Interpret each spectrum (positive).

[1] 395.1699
strong (>30%): 395.169 [C20H27O8+ precursor] 378.161 377.161 [C20H25O7+] 377.113 360.149 359.149 [C20H23O6+] 341.138 [C20H21O5+] 331.155 [C19H23O5+] 313.144 [C19H21O4+] 271.133 [C17H19O3+] 161.096 [C11H13O+] 135.080
medium (5-30%): 257.116 243.138 [C16H19O2+] 243.102 [C15H15O3+] 229.122 [C15H17O2+] 225.127 [C16H17O+] 123.081 [C8H11O+]
Annotation: Ion formula C20H27O8+; adduct and structure open. (p = 0.98). Eluted at 267 s.

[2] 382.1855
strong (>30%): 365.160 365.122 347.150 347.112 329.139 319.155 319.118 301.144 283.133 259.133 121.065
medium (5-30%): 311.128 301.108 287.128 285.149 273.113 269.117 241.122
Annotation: No confident match or formula. Eluted at 262 s.

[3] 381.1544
strong (>30%): 195.065 [C10H11O4+] 167.070 [C9H11O3+]
medium (5-30%): 364.139 363.181 363.144 [C19H23O7+] 345.170 345.133 [C19H21O6+] 335.149 [C18H23O6+] 317.175 317.139 [C18H21O5+] 299.165 299.128 [C18H19O4+] 271.133 [C17H19O3+] 229.122 [C15H17O2+] 215.106 [C14H15O2+] 213.075 [C10H13O5+] 189.091 [C12H13O2+] 123.080 [C8H11O+]
Annotation: Ion formula C19H25O8+; adduct and structure open. (p = 0.97). Eluted at 306 s.

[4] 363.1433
strong (>30%): 363.143 [C19H23O7+ precursor] 345.171 345.133 [C19H21O6+] 327.159 317.139 [C18H21O5+] 299.128 [C18H19O4+]
medium (5-30%): 327.123 [C19H19O5+] 299.164 285.148 [C18H21O3+] 281.153 271.133 [C17H19O3+] 257.117 [C16H17O3+] 253.122 [C17H17O2+] 239.142 239.107 [C16H15O2+] 229.122 [C15H17O2+] 225.127 [C16H17O+] 173.096 [C12H13O+]
Annotation: Ion formula C19H23O7+; adduct and structure open. (p = 0.99). Eluted at 288 s.

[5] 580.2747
strong (>30%): 231.138 [C15H19O2+] 185.132 [C14H17+]
medium (5-30%): 249.148 [C15H21O3+] 213.127 [C15H17O+] 203.143 [C14H19O+] 195.117 [C15H15+] 189.091 [C12H13O2+] 175.075 [C11H11O2+] 159.117 [C12H15+] 157.101 [C12H13+] 145.101 143.085 [C11H11+] 133.101 119.086 [C9H11+] 107.049 [C7H7O+] 105.071 [C8H9+] 95.086 [C7H11+] 81.071 [C6H9+]
Annotation: Likely formula C29H38O11 ([M+NH4]+, ion C29H42NO11+). (p = 0.97). Eluted at 346 s.

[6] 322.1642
strong (>30%): 322.165 [C17H24NO5+ precursor] 276.159 [C16H22NO3+]
medium (5-30%): 304.155 [C17H22NO4+] 245.140 230.117 [C14H16NO2+] 216.101 182.081 [C9H12NO3+] 168.065 [C8H10NO3+] 154.050 [C7H8NO3+]
weak (<5%): 305.138 [C17H21O5+] 286.146 258.113 [C15H16NO3+] 255.126 244.134 [C15H18NO2+] 187.112 [C13H15O+] 142.050 [C6H8NO3+] 123.117 [C9H15+] 95.086 [C7H11+]
Annotation: Likely formula C17H23NO5 ([M+H]+, ion C17H24NO5+). (p = 0.97). Eluted at 320 s.

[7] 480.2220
strong (>30%): 463.203 445.186 [C24H29O8+] 427.217 427.169 417.196 399.180 [C23H27O6+] 381.167
medium (5-30%): 409.156 357.167 353.175 [C22H25O4+] 339.159 [C21H23O4+] 177.091 [C11H13O2+] 175.076 [C11H11O2+] 173.096 [C12H13O+] 161.096 [C11H13O+] 119.086 [C9H11+] 107.086 [C8H11+] 95.086 [C7H11+]
Annotation: Likely formula C24H30O9 ([M+NH4]+, ion C24H34NO9+). (p = 0.93). Eluted at 354 s.

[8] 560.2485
strong (>30%): 560.250 [C29H38NO10+ precursor]
medium (5-30%): 366.191 [C19H28NO6+] 168.102 [C9H14NO2+] 150.091 [C9H12NO+] 122.060 [C7H8NO+]
weak (<5%): 326.140 177.092 [C11H13O2+] 177.055 [C10H9O3+] 153.091 [C9H13O2+] 136.076 [C8H10NO+] 135.080 125.060 [C7H9O2+] 124.076 [C7H10NO+] 122.096 [C8H12N+] 107.086 [C8H11+] 107.050 [C7H7O+] 94.066 [C6H8N+] 79.055 [C6H7+]
Annotation: Formula only (level 4): ion C29H38NO10+; adduct uncertain. Eluted at 294 s.

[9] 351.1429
strong (>30%): 351.143 [C18H23O7+ precursor] 333.134 [C18H21O6+] 315.124 [C18H19O5+] 287.129 [C17H19O4+] 245.117 [C15H17O3+] 227.107 [C15H15O2+]
medium (5-30%): 305.140 [C17H21O5+] 273.113 [C16H17O4+] 269.118 [C17H17O3+] 259.134 [C16H19O3+] 241.122 [C16H17O2+] 217.121 213.127 [C15H17O+] 203.106 [C13H15O2+] 199.112 [C14H15O+] 189.091 [C12H13O2+] 161.096 [C11H13O+] 157.101 [C12H13+]
Annotation: Ion formula C18H23O7+; adduct and structure open. (p = 1.00). Eluted at 256 s.

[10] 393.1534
strong (>30%): 393.155 [C20H25O8+ precursor] 375.145 [C20H23O7+]
medium (5-30%): 375.191 357.175 357.134 [C20H21O6+] 347.149 [C19H23O6+] 329.139 [C19H21O5+] 311.129 [C19H19O4+] 301.144 [C18H21O4+] 283.133 [C18H19O3+] 269.118 [C17H17O3+] 241.122 [C16H17O2+] 227.106 [C15H15O2+] 225.127 [C16H17O+] 211.112 [C15H15O+] 173.096 [C12H13O+] 161.097 [C11H13O+] 109.065 [C7H9O+]
Annotation: Ion formula C20H25O8+; adduct and structure open. (p = 1.00). Eluted at 252 s.

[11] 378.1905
strong (>30%): 361.165 [C20H25O6+] 343.154 [C20H23O5+] 325.142 133.101
medium (5-30%): 361.127 360.182 360.143 343.117 342.176 332.153 315.160 [C19H23O4+] 297.149 [C19H21O3+] 179.107 [C11H15O2+] 165.055 [C9H9O3+] 161.096 [C11H13O+] 147.044 [C9H7O2+] 121.065 [C8H9O+] 119.086 [C9H11+]
Annotation: Likely formula C20H24O6 ([M+NH4]+, ion C20H28NO6+). (p = 0.98). Eluted at 324 s.

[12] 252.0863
strong (>30%): 252.086 [C12H14NO5+ precursor] 234.076 [C12H12NO4+] 206.081 [C11H12NO3+] 164.071 [C9H10NO2+] 136.076 [C8H10NO+]
medium (5-30%): 216.065 [C12H10NO3+] 204.105 192.065 [C10H10NO3+] 190.086 [C11H12NO2+] 188.071 [C11H10NO2+] 178.086 [C10H12NO2+] 162.091 [C10H12NO+] 162.055 [C9H8NO2+] 160.075 [C10H10NO+] 146.060 [C9H8NO+] 121.065 [C8H9O+]
weak (<5%): 234.115 139.075 [C8H11O2+]
Annotation: Likely formula C12H13NO5 ([M+H]+, ion C12H14NO5+). (p = 0.90). Eluted at 314 s.

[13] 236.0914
strong (>30%): 236.092 [C12H14NO4+ precursor] 190.086 [C11H12NO2+] 162.091 [C10H12NO+] 136.076 [C8H10NO+]
medium (5-30%): 218.081 [C12H12NO3+] 208.097 [C11H14NO3+] 200.070 [C12H10NO2+] 192.065 [C10H10NO3+] 176.070 [C10H10NO2+] 164.071 [C9H10NO2+] 162.055 [C9H8NO2+] 160.076 [C10H10NO+] 148.076 [C9H10NO+] 147.068 146.060 [C9H8NO+] 138.091 [C8H12NO+] 121.065 [C8H9O+]
weak (<5%): 178.089
Annotation: Ion formula C12H14NO4+; adduct and structure open. (p = 0.99). Eluted at 268 s.

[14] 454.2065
strong (>30%): 437.186 419.170 [C22H27O8+] 401.155 391.178 373.165 [C21H25O6+] 355.154 [C21H23O5+]
medium (5-30%): 401.198 383.145 373.126 355.191 345.170 [C20H25O5+] 337.144 [C21H21O4+] 331.154 [C19H23O5+] 327.160 [C20H23O4+] 313.144 [C19H21O4+] 285.149 [C18H21O3+] 215.106 [C14H15O2+] 189.091 [C12H13O2+]
Annotation: Likely formula C22H28O9 ([M+NH4]+, ion C22H32NO9+). (p = 0.95). Eluted at 333 s.

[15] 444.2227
strong (>30%): 265.143 [C15H21O4+] 247.133 [C15H19O3+] 229.122 [C15H17O2+] 201.127 [C14H17O+] 183.117 [C14H15+] 85.029 [C4H5O2+]
medium (5-30%): 409.148 391.135 219.138 [C14H19O2+] 211.112 [C15H15O+] 203.107 [C13H15O2+] 173.133 [C13H17+] 157.101 [C12H13+] 155.085 [C12H11+] 149.096 [C10H13O+] 131.086 [C10H11+] 127.039 [C6H7O3+] 99.045 [C5H7O2+]
Annotation: Likely formula C21H30O9 ([M+NH4]+, ion C21H34NO9+). Likely class: Prenol lipids. (p = 1.00). Eluted at 259 s.

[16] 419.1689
strong (>30%): 419.171 [C22H27O8+ precursor] 401.159 [C22H25O7+]
medium (5-30%): 401.200 383.146 373.164 [C21H25O6+] 355.154 [C21H23O5+] 337.144 [C21H21O4+] 313.143 309.149 [C20H21O3+] 295.133 [C19H19O3+] 267.138 [C18H19O2+] 253.122 [C17H17O2+] 173.096 [C12H13O+] 163.075 [C10H11O2+] 159.080 [C11H11O+] 123.081 [C8H11O+] 119.086 [C9H11+] 109.065 [C7H9O+]
Annotation: Ion formula C22H27O8+; adduct and structure open. (p = 0.93). Eluted at 284 s.

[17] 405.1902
strong (>30%): 405.191 [C22H29O7+ precursor] 387.180 [C22H27O6+] 387.141 369.169 [C22H25O5+]
medium (5-30%): 359.187 359.148 341.176 [C21H25O4+] 341.138 [C20H21O5+] 323.164 [C21H23O3+] 299.163 295.133 [C19H19O3+] 281.153 239.143 [C17H19O+] 229.123 [C15H17O2+] 161.096 [C11H13O+] 145.101 135.081 107.086 [C8H11+]
Annotation: Ion formula C22H29O7+; adduct and structure open. Likely class: Prenol lipids. (p = 1.00). Eluted at 347 s.

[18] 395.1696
strong (>30%): 377.156 331.154 [C19H23O5+] 83.050 [C5H7O+]
medium (5-30%): 378.157 360.148 359.147 313.143 [C19H21O4+] 285.149 [C18H21O3+] 243.138 [C16H19O2+] 215.107 [C14H15O2+] 187.112 [C13H15O+] 173.096 [C12H13O+] 159.117 [C12H15+] 157.101 [C12H13+] 137.097 [C9H13O+] 135.081 133.101 95.086 [C7H11+]
Annotation: Likely formula C20H26O8 ([M+H]+, ion C20H27O8+). (p = 0.93). Eluted at 353 s.
Chance of each structure for C20H26O8 [M+H]+: Glaucarubolone, CC1=CC(=O)C(O)C2(C)C1CC1OC(=O)C(O)C3C(C)C(O)C4(O)OCC13C42 0.19; CC1COC2C(O)C34C5CC(C(C)(C)C)C36CC(=O)OC6OC4(C(=O)O5)C12O 0.09; CC1COC2CC34C5CC(C(C)(C)C)C36C(OC(=O)C6O)OC4(C(=O)O5)C12O 0.07; CC1COC2C1C13OC4OC(=O)CC45C(C(C)(C)C)C(O)C(OC1=O)C35C2O 0.04; not listed 0.61

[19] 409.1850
strong (>30%): 391.177 [C21H27O7+] 373.165 [C21H25O6+] 177.127 [C12H17O+]
medium (5-30%): 409.181 345.170 [C20H25O5+] 327.159 [C20H23O4+] 303.159 [C18H23O4+] 285.149 [C18H21O3+] 275.128 [C16H19O4+] 257.153 [C17H21O2+] 249.111 247.132 231.138 [C15H19O2+] 229.122 [C15H17O2+] 203.106 [C13H15O2+] 193.086 [C11H13O3+] 165.091 [C10H13O2+] 135.080
Annotation: Likely formula C21H28O8 ([M+H]+, ion C21H29O8+). (p = 0.97). Eluted at 332 s.

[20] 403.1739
strong (>30%): 403.174 [C22H27O7+ precursor]
medium (5-30%): 385.203 385.165 [C22H25O6+] 385.126 367.193 367.153 357.170 [C21H25O5+] 339.159 [C21H23O4+] 325.143 [C20H21O4+] 321.148 311.164 [C20H23O3+] 311.127 [C19H19O4+] 297.148 [C19H21O3+] 293.153 [C20H21O2+] 279.138 [C19H19O2+] 227.106 173.096 [C12H13O+] 107.085 [C8H11+]
Annotation: Ion formula C22H27O7+; adduct and structure open. (p = 1.00). Eluted at 333 s.

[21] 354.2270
strong (>30%): 354.227 [C19H32NO5+ precursor] 336.217 [C19H30NO4+]
medium (5-30%): 193.086 [C11H13O3+] 165.091 [C10H13O2+] 126.128 [C8H16N+] 114.092 [C6H12NO+]
weak (<5%): 337.128 319.117 318.206 [C19H28NO3+] 175.075 [C11H11O2+] 149.096 [C10H13O+] 147.080 [C10H11O+] 127.112 [C8H15O+] 125.096 [C8H13O+] 124.112 [C8H14N+] 119.086 [C9H11+] 105.070 [C8H9+] 96.081 [C6H10N+]
Annotation: Likely formula C19H31NO5 ([M+H]+, ion C19H32NO5+). (p = 0.96). Eluted at 276 s.

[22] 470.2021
strong (>30%): 435.164 417.152 389.159 207.102 [C12H15O3+]
medium (5-30%): 453.177 [C22H29O10+] 407.174 399.138 371.148 343.155 [C20H23O5+] 223.095 173.096 [C12H13O+] 167.070 [C9H11O3+] 161.096 [C11H13O+] 151.076 [C9H11O2+] 149.060 [C9H9O2+] 139.075 [C8H11O2+] 111.044 [C6H7O2+] 83.050 [C5H7O+]
Annotation: Likely formula C22H28O10 ([M+NH4]+, ion C22H32NO10+). (p = 0.98). Eluted at 310 s.

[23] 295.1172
strong (>30%): 221.117 [C13H17O3+] 205.122 [C13H17O2+] 203.107 [C13H15O2+] 153.091 [C9H13O2+] 135.117 [C10H15+] 135.080 107.086 [C8H11+]
medium (5-30%): 249.112 [C14H17O4+] 231.101 [C14H15O3+] 187.112 [C13H15O+] 185.096 [C13H13O+] 177.127 [C12H17O+] 175.112 [C12H15O+] 163.075 [C10H11O2+] 159.117 [C12H15+] 125.096 [C8H13O+] 109.102 [C8H13+] 93.070 [C7H9+]
Annotation: Likely formula C15H18O6 ([M+H]+, ion C15H19O6+). (p = 0.83). Eluted at 340 s.

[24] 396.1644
strong (>30%): 396.169 [C19H26NO8+ precursor] 379.137 378.156 [C19H24NO7+] 361.166 361.128 [C19H21O7+] 343.155 343.117 [C19H19O6+] 333.133 [C18H21O6+] 315.123 [C18H19O5+] 287.128 [C17H19O4+] 269.117 [C17H17O3+]
medium (5-30%): 379.176 315.159 297.149 297.112 [C18H17O4+] 273.113 [C16H17O4+] 241.123 [C16H17O2+] 227.107 [C15H15O2+]
Annotation: Ion formula C19H26NO8+; adduct and structure open. (p = 0.99). Eluted at 252 s.

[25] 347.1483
strong (>30%): 347.148 [C19H23O6+ precursor] 329.175 329.138 [C19H21O5+] 301.144 [C18H21O4+] 283.169 283.133 [C18H19O3+]
medium (5-30%): 311.164 311.128 [C19H19O4+] 301.180 287.129 [C17H19O4+] 255.138 [C17H19O2+] 241.158 [C17H21O+] 241.122 [C16H17O2+] 227.142 [C16H19O+] 213.127 [C15H17O+] 173.096 [C12H13O+] 171.117 [C13H15+] 157.101 [C12H13+]
Annotation: Ion formula C19H23O6+; adduct and structure open. (p = 1.00). Eluted at 342 s.

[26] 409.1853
strong (>30%): 392.177 391.175 [C21H27O7+] 374.167 373.164 [C21H25O6+] 349.165 [C19H25O6+] 345.170 [C20H25O5+] 331.154 [C19H23O5+] 303.159 [C18H23O4+] 285.148 [C18H21O3+] 257.153 [C17H21O2+] 245.117 [C15H17O3+] 229.122 [C15H17O2+] 179.106 [C11H15O2+] 151.075 [C9H11O2+] 135.080 123.081 [C8H11O+] 99.044 [C5H7O2+]
medium (5-30%): 187.112 [C13H15O+]
Annotation: Ion formula C21H29O8+; adduct and structure open. (p = 0.99). Eluted at 354 s.

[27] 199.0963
strong (>30%): 153.091 [C9H13O2+] 135.080 125.096 [C8H13O+] 107.086 [C8H11+]
medium (5-30%): 181.086 [C10H13O3+] 171.116 157.101 143.085 137.096 [C9H13O+] 125.060 [C7H9O2+] 109.101 [C8H13+] 109.065 [C7H9O+] 101.060 [C5H9O2+] 97.065 [C6H9O+] 91.055 [C7H7+] 83.050 [C5H7O+] 81.070 [C6H9+] 79.055 [C6H7+]
Annotation: Likely formula C10H14O4 ([M+H]+, ion C10H15O4+). (p = 0.89). Eluted at 326 s.

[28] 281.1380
strong (>30%): 281.137 [C15H21O5+ precursor] 263.127 [C15H19O4+] 245.117 [C15H17O3+] 227.107 [C15H15O2+] 199.112 [C14H15O+] 159.080 [C11H11O+]
medium (5-30%): 217.122 [C14H17O2+] 212.083 203.107 [C13H15O2+] 201.127 189.127 [C13H17O+] 175.112 [C12H15O+] 175.075 [C11H11O2+] 171.117 [C13H15+] 155.034 147.080 [C10H11O+] 109.065 95.050
Annotation: Tentative: Artemisitene (C15H20O5, [M+H]+), C1(C)CCC2C(=C)C(=O)OC3OC4(C)CCC1C32OO4, or a close isomer. (Lipids and lipid-like molecules > Prenol lipids). Eluted at 260 s.

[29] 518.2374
strong (>30%): 501.212 [C27H33O9+] 483.202 [C27H31O8+] 397.201 [C24H29O5+]
medium (5-30%): 379.190 [C24H27O4+] 351.195 [C23H27O3+]
weak (<5%): 465.190 361.181 333.185 [C23H25O2+]
Annotation: Likely formula C27H32O9 ([M+NH4]+, ion C27H36NO9+). (p = 0.98). Eluted at 337 s.

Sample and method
Source given for the study: environmental samples
Instrument: Q Exactive
Preparation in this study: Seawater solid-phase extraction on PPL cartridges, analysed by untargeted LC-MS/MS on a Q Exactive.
Material: coastal sea water DOM
Extract: PPL solid-phase extraction
Title: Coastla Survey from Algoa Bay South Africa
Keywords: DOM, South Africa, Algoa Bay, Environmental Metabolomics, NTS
